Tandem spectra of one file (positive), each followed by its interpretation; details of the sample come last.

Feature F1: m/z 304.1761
59.0494|59 C3H7O+
85.0285|91 C4H5O2+
97.1016|98 C7H13+
101.0601|666 C5H9O2+
103.0394|830 C4H7O3+
109.0651|204 C7H9O+
111.0443|261 C6H7O2+
121.1014|313 C9H13+
123.0806|140 C8H11O+
123.1169|112 C9H15+
125.0598|361 C7H9O2+
127.0754|999 C7H11O2+
139.1117|552 C9H15O+
157.1224|175 C9H17O2+
163.1118|62 C11H15O+
165.0911|336 C10H13O2+
167.1066|395 C10H15O2+
169.0859|534 C9H13O3+
183.1015|127 C10H15O3+
185.1172|844 C10H17O3+
187.1116|107 C13H15O+
205.1224|129 C13H17O2+ loss of CH9NO4
223.1331|103 C13H19O3+ loss of CH7NO3
233.1176|63 C14H17O3+ loss of H9NO3
251.1280|163 C14H19O4+ loss of 2 H2O + NH3
269.1384|332 C14H21O5+ loss of H2O + NH3
287.1491|380 C14H23O6+ loss of NH3
304.1737|94 C14H26NO6+ precursor
What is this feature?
Likely formula C14H22O6 ([M+NH4]+, ion C14H26NO6+). (p = 0.99). RT 3.2 min.

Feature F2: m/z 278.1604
97.0651|312 C6H9O+
99.0443|66 C5H7O2+
101.0600|191 C5H9O2+
109.0648|87 C7H9O+
111.0445|129 C6H7O2+
111.0807|169 C7H11O+
113.0597|88 C6H9O2+
115.0755|120 C6H11O2+
123.0806|74 C8H11O+
125.0598|117 C7H9O2+
125.0959|70 C8H13O+
126.0219|112
139.0753|263 C8H11O2+
141.0547|149 C7H9O3+
153.0910|73 C9H13O2+
155.0701|117
157.0857|56 C8H13O3+
165.0911|56 C10H13O2+
181.0859|84 C10H13O3+ loss of C2H11NO3
183.1017|80 C10H15O3+ loss of C2H9NO3
199.0964|999 C10H15O4+ loss of C2H9NO2
225.1124|56 C12H17O4+ loss of 2 H2O + NH3
225.1482|53
232.1004|54
243.0859|74
243.1237|86 C12H19O5+ loss of H2O + NH3
260.0948|203
261.1345|70 C12H21O6+ loss of NH3
Best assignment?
Likely formula C12H20O6 ([M+NH4]+, ion C12H24NO6+). (p = 0.96). RT 3.3 min.

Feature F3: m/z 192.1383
58.0653|126 C3H8N+
105.0701|90 C8H9+ loss of C4H9NO
133.0648|486 C9H9O+ loss of C3H9N
192.1381|999 C12H18NO+ precursor
Which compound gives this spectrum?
The ion is C12H18NO+. (p = 0.91). RT 3.0 min.
Ranked candidates for C12H18NO [M]+: (4-acetylphenyl)methyl-trimethylazanium, CC(=O)c1ccc(C[N+](C)(C)C)cc1 30%; other 70%

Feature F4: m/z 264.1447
97.0651|61 C6H9O+
99.0808|78 C6H11O+
101.0601|51 C5H9O2+
103.0394|315 C4H7O3+
109.0651|145 C7H9O+
111.0443|43 C6H7O2+
121.1014|46 C9H13+
123.0806|141 C8H11O+
127.0754|222 C7H11O2+
141.0910|42 C8H13O2+
145.0860|339 C7H13O3+
169.0860|999 C9H13O3+ loss of C2H9NO3
183.1016|274 C10H15O3+ loss of CH7NO3
185.0809|116 C9H13O4+ loss of C2H9NO2
211.0967|93 C11H15O4+ loss of 2 H2O + NH3
229.1074|139 C11H17O5+ loss of H2O + NH3
247.1176|94 C11H19O6+ loss of NH3
Best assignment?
The ion is C11H22NO6+. (p = 0.99). RT 3.1 min.

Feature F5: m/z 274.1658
95.0858|66 C7H11+
97.0651|134 C6H9O+
101.0601|654 C5H9O2+
103.0393|61 C4H7O3+
109.0651|77 C7H9O+
111.0443|72 C6H7O2+
111.0807|93 C7H11O+
133.1012|58 C10H13+
135.0803|136 C9H11O+
137.0960|83 C9H13O+
139.0753|55 C8H11O2+
151.0755|130
153.0547|130
161.0961|60 C11H13O+
163.0753|58 C10H11O2+
165.0910|64 C10H13O2+
175.1116|68 C12H15O+ loss of CH9NO4
179.1065|93 C11H15O2+ loss of C2H9NO3
181.0858|645 C10H13O3+ loss of C3H11NO2
193.0860|66 C11H13O3+ loss of C2H11NO2
193.1223|52 C12H17O2+ loss of CH7NO3
199.0963|999 C10H15O4+ loss of C3H9NO
203.0700|88
211.0965|268 C11H15O4+ loss of C2H9NO
221.0816|65
239.0917|119
257.1018|221
257.1381|76 C13H21O5+ loss of NH3
Identity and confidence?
Likely formula C13H20O5 ([M+NH4]+, ion C13H24NO5+). (p = 0.92). RT 3.2 min.

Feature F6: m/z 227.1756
83.0856|41 C6H11+
100.1123|999 C6H14N+
209.1648|269 C12H21N2O+ loss of H2O
227.1755|611 C12H23N2O2+ precursor
Which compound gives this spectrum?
The ion is C12H23N2O2+. (p = 1.00). RT 3.0 min.

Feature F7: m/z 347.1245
92.0498|26 C6H6N+
120.0446|22 C7H6NO+
138.0549|90 C7H8NO2+
164.0706|61 C9H10NO2+
166.0499|102 C8H8NO3+
182.0812|99 C9H12NO3+
198.0913|26 C13H12NO+
212.1072|18 C14H14NO+
226.0866|134 C14H12NO2+
227.0811|22 C13H11N2O2+
240.1024|37 C15H14NO2+
241.0973|140 C14H13N2O2+
255.1132|25 C15H15N2O2+ loss of C2H4O4
256.0970|35 C15H14NO3+ loss of C2H5NO3
258.1127|22 C15H16NO3+ loss of C2H3NO3
259.1078|29 C14H15N2O3+ loss of C3H4O3
267.1131|33 C16H15N2O2+ loss of CH4O4
268.0972|92 C16H14NO3+ loss of CH5NO3
269.0922|101 C15H13N2O3+ loss of C2H6O3
283.1080|68 C16H15N2O3+ loss of CH2O2 + H2O
284.0919|28 C16H14NO4+ loss of CH5NO2
286.1077|73 C16H16NO4+ loss of CH3NO2
287.1029|215 C15H15N2O4+ loss of C2H4O2
301.1186|186 C16H17N2O4+ loss of CH2O2
311.1028|64 C17H15N2O4+ loss of 2 H2O
319.1293|75 C16H19N2O5+ loss of CO
329.1134|55 C17H17N2O5+ loss of H2O
347.1240|999 C17H19N2O6+ precursor
Annotation?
The ion is C17H19N2O6+. (p = 1.00). RT 3.2 min.

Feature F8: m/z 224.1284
58.0653|87 C3H8N+
60.0810|53 C3H10N+
72.9371|23
79.0543|60 C6H7+
91.0544|31 C7H7+
93.0701|184 C7H9+
97.9690|14
113.9639|114
119.0493|40 C8H7O+
121.0649|154 C8H9O+
124.0758|19 C7H10NO+
131.9742|38
141.9586|117
155.9745|22
159.9691|137
165.0546|330 C9H9O3+ loss of C3H9N
177.9560|20
182.9022|53
183.1129|24
200.9722|30
224.1282|999 C12H18NO3+ precursor
Annotation?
The ion is C12H18NO3+. (p = 1.00). RT 3.0 min.

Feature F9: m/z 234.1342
58.0654|46
81.0701|61 C6H9+
90.0552|234
93.0701|42 C7H9+
95.0858|80 C7H11+
97.0651|267 C6H9O+
103.0393|80 C4H7O3+
107.9606|52
109.0651|48 C7H9O+
111.0443|94 C6H7O2+
111.0807|386 C7H11O+
115.0757|98 C6H11O2+
123.0805|81 C8H11O+
125.0596|52 C7H9O2+
135.0804|74 C9H11O+ loss of CH9NO4
139.0752|262 C8H11O2+ loss of C2H9NO3
153.0910|104 C9H13O2+ loss of CH7NO3
155.0704|128 C8H11O3+ loss of C2H9NO2
163.0753|80 C10H11O2+ loss of H9NO3
171.1014|142 C9H15O3+ loss of CH5NO2
173.0808|176 C8H13O4+ loss of C2H7NO
175.0753|331
181.0860|195 C10H13O3+ loss of 2 H2O + NH3
198.1122|73 C10H16NO3+ loss of 2 H2O
199.0964|999 C10H15O4+ loss of H2O + NH3
216.1236|86 C10H18NO4+ loss of H2O
217.1073|633 C10H17O5+ loss of NH3
234.1333|63 C10H20NO5+ precursor
Annotation?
The ion is C10H20NO5+. (p = 1.00). RT 2.9 min.

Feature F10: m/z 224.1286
58.0654|90 C3H8N+
59.0494|16 C3H7O+
60.0810|54 C3H10N+
72.9372|24
79.0543|59 C6H7+
91.0545|35 C7H7+
93.0702|198 C7H9+
113.9639|131
119.0493|45 C8H7O+
121.0650|158 C8H9O+
131.9743|41
141.9587|135
155.9748|19
159.9692|164
165.0547|337 C9H9O3+ loss of C3H9N
182.9023|44
200.9721|28
224.1283|999 C12H18NO3+ precursor
What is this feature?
The ion is C12H18NO3+. (p = 1.00). RT 3.1 min.

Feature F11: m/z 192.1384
58.0654|142 C3H8N+
105.0702|101 C8H9+ loss of C4H9NO
133.0647|522 C9H9O+ loss of C3H9N
192.1381|999 C12H18NO+ precursor
What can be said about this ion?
The ion is C12H18NO+. (p = 0.91). RT 3.1 min.
Ranked candidates for C12H18NO [M]+: (4-acetylphenyl)methyl-trimethylazanium, CC(=O)c1ccc(C[N+](C)(C)C)cc1 30%; other 70%

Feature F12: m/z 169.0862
81.0700|307 C6H9+ loss of C3H4O3
109.0651|999 C7H9O+ loss of C2H4O2
111.0443|109 C6H7O2+ loss of C3H6O
123.0806|370 C8H11O+ loss of CH2O2
141.0909|47 C8H13O2+ loss of CO
169.0859|110 C9H13O3+ precursor
What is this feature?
The ion is C9H13O3+. (p = 1.00). RT 3.2 min.

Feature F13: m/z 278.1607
70.0652|272 C4H8N+
95.0859|176 C7H11+
97.0652|242 C6H9O+
99.0443|199 C5H7O2+
103.0394|999 C4H7O3+
109.0648|211 C7H9O+
111.0809|209 C7H11O+
115.0756|281 C6H11O2+
116.0793|142
123.0807|588 C8H11O+
125.0597|162 C7H9O2+
137.0597|141 C8H9O2+
139.0754|312 C8H11O2+
141.0909|697 C8H13O2+
155.0701|207
169.0862|355 C9H13O3+
179.1069|141 C11H15O2+ loss of CH9NO4
183.1021|368 C10H15O3+ loss of C2H9NO3
185.0806|198 C9H13O4+ loss of C3H11NO2
197.0807|216 C10H13O4+ loss of C2H11NO2
197.1171|180 C11H17O3+ loss of CH7NO3
207.1014|239 C12H15O3+ loss of H9NO3
215.0921|181 C10H15O5+ loss of C2H9NO
219.1015|208
225.1122|344 C12H17O4+ loss of 2 H2O + NH3
243.0865|370
243.1230|200 C12H19O5+ loss of H2O + NH3
261.0972|192
Best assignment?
The ion is C12H24NO6+. Another ion of the same compound would help confirm this. (p = 0.90). RT 2.9 min.

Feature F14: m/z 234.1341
95.0858|46 C7H11+
97.0651|999 C6H9O+
111.0807|134 C7H11O+
131.0856|45
139.0753|173 C8H11O2+ loss of C2H9NO3
157.0860|381 C8H13O3+ loss of C2H7NO2
173.0810|44 C8H13O4+ loss of C2H7NO
175.0754|123
199.0963|133 C10H15O4+ loss of H2O + NH3
217.1075|151 C10H17O5+ loss of NH3
Best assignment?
Likely formula C10H16O5 ([M+NH4]+, ion C10H20NO5+). (p = 0.95). RT 3.2 min.

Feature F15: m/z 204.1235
81.0700|90 C6H9+
109.0651|979 C7H9O+ loss of C2H9NO3
111.0443|82 C6H7O2+ loss of C3H11NO2
123.0806|199 C8H11O+ loss of CH7NO3
127.0754|66 C7H11O2+ loss of C2H7NO2
141.0910|120 C8H13O2+ loss of CH5NO2
169.0859|999 C9H13O3+ loss of H2O + NH3
187.0964|80 C9H15O4+ loss of NH3
Annotation?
The ion is C9H18NO4+. Class: Lactones. (p = 1.00). RT 3.2 min.

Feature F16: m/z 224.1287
58.0654|92 C3H8N+
59.0494|36 C3H7O+
60.0810|58 C3H10N+
72.9372|29
79.0543|55 C6H7+
90.9479|18
91.0544|31 C7H7+
93.0702|183 C7H9+
97.9691|15
113.9639|167
119.0493|42 C8H7O+
121.0650|151 C8H9O+
131.0704|28 C6H11O3+ loss of C6H7N
131.9743|55
141.9587|157
155.9749|21
159.9692|200
165.0547|331 C9H9O3+ loss of C3H9N
177.9563|15
182.1171|20 C10H16NO2+ loss of C2H2O
182.9022|48
182.9853|17
200.9723|30
224.1284|999 C12H18NO3+ precursor
Which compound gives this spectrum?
The ion is C12H18NO3+. (p = 1.00). RT 3.2 min.

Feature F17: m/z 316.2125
62.0602|55 C2H8NO+
81.0700|49 C6H9+
102.0917|999 C5H12NO+
123.1169|219 C9H15+
128.1069|47 C7H14NO+
316.2122|664 C16H30NO5+ precursor
Annotation?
Likely formula C16H29NO5 ([M+H]+, ion C16H30NO5+). Class: Fatty Acyls. (p = 0.91). RT 3.0 min.
Ranked candidates for C16H29NO5 [M+H]+: COC(=O)CCC(=O)OCCN1C(C)(C)CC(O)CC1(C)C 11%; CC1(C)CC(OC(=O)CCCC(=O)O)CC(C)(C)N1CCO (in silico) 3%; COC(=O)CCC(=O)OC1CC(C)(C)N(CCO)C(C)(C)C1 (in silico) 3%; other 83%

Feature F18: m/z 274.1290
95.0859|121 C7H11+
97.0651|135 C6H9O+
101.0601|999 C5H9O2+
103.0393|69 C4H7O3+
107.0859|62 C8H11+
109.0651|119 C7H9O+
111.0443|98 C6H7O2+
111.0807|114 C7H11O+
123.0805|99 C8H11O+
133.1011|142 C10H13+
137.0960|113 C9H13O+
151.0754|197 C9H11O2+
151.1117|65 C10H15O+
153.0547|209 C8H9O3+
161.0960|76 C11H13O+
165.0910|97 C10H13O2+
179.1066|227 C11H15O2+ loss of CH5NO4
181.0858|92 C10H13O3+ loss of C2H7NO3
183.1013|73 C10H15O3+ loss of C2H5NO3
193.0858|112 C11H13O3+ loss of CH7NO3
199.0493|83
199.0963|113 C10H15O4+ loss of C2H5NO2
203.0702|122 C12H11O3+ loss of H9NO3
211.0965|457 C11H15O4+ loss of CH5NO2
221.0812|98 C12H13O4+ loss of 2 H2O + NH3
239.0917|226 C12H15O5+ loss of H2O + NH3
257.1021|435 C12H17O6+ loss of NH3
274.1286|115 C12H20NO6+ precursor
Annotation?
Likely formula C12H16O6 ([M+NH4]+, ion C12H20NO6+). (p = 0.98). RT 3.3 min.

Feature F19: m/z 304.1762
74.0965|147
85.0285|75 C4H5O2+
97.0651|80 C6H9O+
97.1015|97 C7H13+
101.0601|655 C5H9O2+
103.0393|580 C4H7O3+
109.0651|298 C7H9O+
111.0443|276 C6H7O2+
121.1013|298 C9H13+
123.0805|185 C8H11O+
123.1168|120 C9H15+
125.0598|263 C7H9O2+
127.0754|999 C7H11O2+
139.1116|539 C9H15O+
157.1222|180 C9H17O2+
165.0910|305 C10H13O2+
167.1066|403 C10H15O2+
169.0859|865 C9H13O3+
183.1015|234 C10H15O3+
185.1171|908 C10H17O3+
187.1116|116 C13H15O+
205.1223|140 C13H17O2+ loss of CH9NO4
223.1331|107 C13H19O3+ loss of CH7NO3
233.1176|98 C14H17O3+ loss of H9NO3
241.1440|88 C13H21O4+ loss of CH5NO2
251.1279|290 C14H19O4+ loss of 2 H2O + NH3
269.1381|352 C14H21O5+ loss of H2O + NH3
287.1490|473 C14H23O6+ loss of NH3
What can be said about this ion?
The ion is C14H26NO6+. (p = 1.00). RT 3.3 min.

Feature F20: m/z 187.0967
81.0700|268 C6H9+
83.0493|57 C5H7O+
88.0218|41
97.0651|70 C6H9O+ loss of C3H6O3
99.0807|52 C6H11O+ loss of C3H4O3
109.0651|999 C7H9O+ loss of C2H6O3
111.0443|108 C6H7O2+ loss of C3H8O2
119.9754|79
123.0806|252 C8H11O+ loss of CH2O2 + H2O
127.0754|130 C7H11O2+ loss of C2H4O2
141.0909|84 C8H13O2+ loss of CH2O2
146.0602|58
151.0753|41 C9H11O2+ loss of 2 H2O
169.0860|168 C9H13O3+ loss of H2O
Best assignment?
Likely formula C9H14O4 ([M+H]+, ion C9H15O4+). (p = 0.87). RT 3.2 min.

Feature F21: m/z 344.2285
89.0599|999 C4H9O2+
133.0859|647 C6H13O3+
177.1120|177 C8H17O4+
327.2015|458 C14H31O8+ loss of NH3
Best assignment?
C14H30O8, seen as [M+NH4]+; assigned to heptaethylene glycol, OCCOCCOCCOCCOCCOCCOCCO. Class: Organooxygen compounds. (p = 0.96). RT 3.0 min.
Ranked candidates for C14H30O8 [M+NH4]+: heptaethylene glycol, OCCOCCOCCOCCOCCOCCOCCO 96%; other 4%

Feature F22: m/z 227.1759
100.1123|477 C6H14N+
114.0915|999 C6H12NO+
209.1648|110 C12H21N2O+ loss of H2O
227.1755|225 C12H23N2O2+ precursor
What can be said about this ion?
The ion is C12H23N2O2+. (p = 0.99). RT 2.9 min.

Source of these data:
Organism listed for the study: Cyanobacteria
MS platform: Q Exactive
Study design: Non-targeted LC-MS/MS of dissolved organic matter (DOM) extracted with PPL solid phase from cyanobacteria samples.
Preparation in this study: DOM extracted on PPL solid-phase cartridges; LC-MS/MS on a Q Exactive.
Material: dissolved organic matter PPL extract
Extract: PPL solid phase extraction
Study: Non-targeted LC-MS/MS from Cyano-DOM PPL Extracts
